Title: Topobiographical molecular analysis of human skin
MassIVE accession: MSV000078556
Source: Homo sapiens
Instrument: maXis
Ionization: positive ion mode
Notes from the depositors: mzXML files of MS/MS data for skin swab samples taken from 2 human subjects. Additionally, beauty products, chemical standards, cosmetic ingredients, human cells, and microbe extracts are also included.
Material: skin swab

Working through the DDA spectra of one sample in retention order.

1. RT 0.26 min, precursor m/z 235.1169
strong (>30%): 235.1185 [C11H15N4O2+ precursor]
medium (5-30%): 110.0708 [C5H8N3+ histidine immonium]
weak (<5%): 93.0449 [C5H5N2+] 106.0485 107.0537 109.0765 [C6H9N2+] 121.0391 [C6H5N2O+] 122.0469 122.0706 125.0683 132.0998 137.0675 154.0701 162.1009 [C9H12N3+] 163.1051 174.0595 174.1035 176.0502 187.0970 [C10H11N4+] 190.0942 [C10H12N3O+] 192.0564 192.1094 203.0416 207.1232 217.1078 [C11H13N4O+] 218.0902 [C11H12N3O2+] 221.0533 233.0788 233.1052 233.1415
What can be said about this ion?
Best structure, with high confidence: Cyclo(his-pro), O=C1C(Cc2cnc[nH]2)N=C(O)C2CCCN12 (C11H14N4O2, [M+H]+). (p = 1.00).
Candidates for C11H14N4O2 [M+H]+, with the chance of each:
- Cyclo(his-pro), O=C1C(Cc2cnc[nH]2)N=C(O)C2CCCN12 1.00
- none of these 0.00

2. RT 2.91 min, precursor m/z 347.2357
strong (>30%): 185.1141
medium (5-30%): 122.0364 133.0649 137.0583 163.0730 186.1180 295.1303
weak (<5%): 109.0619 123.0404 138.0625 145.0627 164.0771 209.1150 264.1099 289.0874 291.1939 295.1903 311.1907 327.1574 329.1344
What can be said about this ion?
Composition C16H36NaO6+; not identified further. (p = 0.98)

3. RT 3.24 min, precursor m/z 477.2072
strong (>30%): 279.1382 [C19H19O2+] 297.1482 [C19H21O3+]
medium (5-30%): 211.0739 [C14H11O2+] 219.0793 [C16H11O+] 223.0740 [C15H11O2+] 225.0900 [C15H13O2+] 233.0777 [C13H13O4+] 237.0884 [C16H13O2+] 251.1032 [C17H15O2+] 265.1404 [C15H21O4+] 267.1556 [C15H23O4+] 280.1407 298.1516 299.1535 315.1578 [C19H23O4+]
weak (<5%): 128.0598 153.0724 181.0651 190.0771 191.0830 195.0773 199.0723 [C13H11O2+] 203.0845 205.0670 207.0813 [C15H11O+] 215.0896 218.0710 224.0822 234.0800 238.0957 249.0952 250.0957 252.1116 261.1253 267.1197 321.1592
Annotation?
Likely formula C25H32O9 ([M+H]+, ion C25H33O9+). (p = 0.94)

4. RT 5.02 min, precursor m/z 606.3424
strong (>30%): 227.1271 [C12H19O4+] 401.2170 [C20H33O8+] 415.2318 [C21H35O8+] 553.3015 [C29H45O10+] 571.3104 [C29H47O11+] 572.3126
medium (5-30%): 97.1009 [C7H13+] 111.0777 125.0954 [C8H13O+] 157.0856 [C8H13O3+] 171.0983 209.1481 213.1120 [C11H17O4+] 228.1283 230.1477 245.1350 [C12H21O5+] 261.1086 [C15H17O4+] 262.1138 337.1049 365.1325 366.1378 [C14H24NO10+] 383.2025 [C20H31O7+] 384.2085 397.2209 [C21H33O7+] 402.2206 403.2268 [C20H35O8+] 416.2369 554.3081 [C25H48NO12+] 555.3090 573.3200 589.3224 [C29H49O12+] 590.3166 [C28H48NO12+] 603.3844 604.3203 604.3842 606.3446 [C29H52NO12+ precursor]
Identity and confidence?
Composition C29H52NO12+; not identified further. (p = 0.98)

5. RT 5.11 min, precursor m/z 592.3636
strong (>30%): 227.1263 [C12H19O4+] 369.2260 [C20H33O6+] 387.2374 [C20H35O7+] 415.2295 [C21H35O8+] 539.3193 [C29H47O9+] 557.3318 [C29H49O10+] 575.3452 [C29H51O11+]
medium (5-30%): 97.1019 [C7H13+] 107.0830 125.0968 [C8H13O+] 153.0882 154.0973 171.1049 213.1657 228.1265 245.1396 337.1093 [C13H21O10+] 350.2229 365.1343 370.2221 [C19H32NO6+] 379.2368 388.2393 389.2399 397.2260 399.2332 [C21H35O7+] 400.2422 416.2338 417.2429 [C21H37O8+] 455.2730 540.3180 [C28H46NO9+] 555.3471 556.3633 558.3326 559.3320 576.3353 [C28H50NO11+] 577.3506
What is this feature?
Composition C29H54NO11+; not identified further. (p = 0.96)

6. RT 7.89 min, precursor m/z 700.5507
strong (>30%): 700.5551 [C36H78NO11+ precursor]
medium (5-30%): 683.5289 [C36H75O11+] 684.5300 [C35H74NO11+]
weak (<5%): 131.0672 133.0848 [C6H13O3+] 148.1197 155.1801 [C11H23+] 163.0773 165.1118 [C7H17O4+] 177.1128 [C8H17O4+] 221.1378 [C10H21O5+] 225.2558 [C16H33+] 236.1733 265.1608 [C12H25O6+] 283.1749 [C12H27O7+] 309.2841 313.3082 [C20H41O2+] 337.1031 343.1529 353.2151 [C16H33O8+] 357.3392 377.1946 389.3109 398.2558 415.2357 416.2582 419.3669 [C24H51O5+] 459.2775 [C20H43O11+] 482.3701 [C24H52NO8+] 595.4737 [C32H67O9+] 640.5474 681.4858 685.5393 697.4824 698.4292 698.4951
What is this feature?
Composition C36H78NO11+; not identified further. Likely class: Organooxygen compounds. (p = 0.97)

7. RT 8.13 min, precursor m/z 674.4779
strong (>30%): 213.1120 [C11H17O4+] 227.1265 [C12H19O4+] 365.1364 383.2058 401.2140 [C20H33O8+] 639.4503 [C36H63O9+]
medium (5-30%): 97.1012 [C7H13+] 105.0691 [C8H9+] 107.0854 [C8H11+] 111.0792 [C7H11O+] 121.1019 [C9H13+] 125.0583 [C7H9O2+] 125.0948 [C8H13O+] 139.0725 149.0600 [C9H9O2+] 163.0805 178.0658 [C13H8N+] 214.1149 228.1293 283.2618 [C18H35O2+] 284.2670 313.2731 [C19H37O3+] 337.1002 384.2070 399.2074 401.3196 [C23H45O5+] 402.2234 402.7826 469.3521 [C27H49O6+] 470.3526 471.3594 483.3654 [C28H51O6+] 483.4034 [C29H55O5+] 484.3730 640.4443 [C35H62NO9+] 657.4518 [C36H65O10+]
Annotation?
Composition C36H68NO10+; not identified further. Likely class: Glycerolipids. (p = 0.96)

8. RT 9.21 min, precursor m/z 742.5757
strong (>30%): 262.2514 [C18H32N+] 544.5049 [C36H66NO2+] 562.5176 [C36H68NO3+] 563.5173 [C40H67O+] 724.5709 [C42H78NO8+] 725.5760
medium (5-30%): 100.0739 [C5H10NO+] 107.0819 133.0906 136.9401 173.1519 [C10H21O2+] 177.1623 [C13H21+] 216.1317 250.2547 251.2594 263.2518 280.2607 [C18H34NO+] 280.3220 309.2801 [C20H37O2+] 311.2523 323.2992 366.1314 412.3619 450.8145 485.3002 508.2973 532.5074 [C35H66NO2+] 546.5306 547.5184 [C40H67+] 563.3806 564.5227 580.5253 [C36H70NO4+] 726.5839 740.5660 740.6100 741.0529
What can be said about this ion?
Likely formula C42H79NO9 ([M+H]+, ion C42H80NO9+). Likely class: Sphingolipids. (p = 0.94)
